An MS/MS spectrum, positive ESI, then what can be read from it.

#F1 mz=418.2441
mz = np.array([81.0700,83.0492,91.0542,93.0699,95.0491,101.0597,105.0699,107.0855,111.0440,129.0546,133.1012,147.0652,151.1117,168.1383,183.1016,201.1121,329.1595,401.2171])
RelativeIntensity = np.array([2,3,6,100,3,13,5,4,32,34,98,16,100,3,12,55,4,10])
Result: Ion formula C20H36NO8+; adduct and structure open. tR 556 s.
Fragment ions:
  401.2171 = C20H33O8+ (NH3 lost)
  329.1595 = C16H25O7+ (C4H11NO lost)
  201.1121 = C10H17O4+
  183.1016 = C10H15O3+
  151.1117 = C10H15O+
  147.0652 = C6H11O4+
  133.1012 = C10H13+
  111.0440 = C6H7O2+
  105.0699 = C8H9+
  101.0597 = C5H9O2+
  93.0699 = C7H9+
  91.0542 = C7H7+

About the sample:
Source given for the study: environmental samples
Instrument: Q Exactive
Preparation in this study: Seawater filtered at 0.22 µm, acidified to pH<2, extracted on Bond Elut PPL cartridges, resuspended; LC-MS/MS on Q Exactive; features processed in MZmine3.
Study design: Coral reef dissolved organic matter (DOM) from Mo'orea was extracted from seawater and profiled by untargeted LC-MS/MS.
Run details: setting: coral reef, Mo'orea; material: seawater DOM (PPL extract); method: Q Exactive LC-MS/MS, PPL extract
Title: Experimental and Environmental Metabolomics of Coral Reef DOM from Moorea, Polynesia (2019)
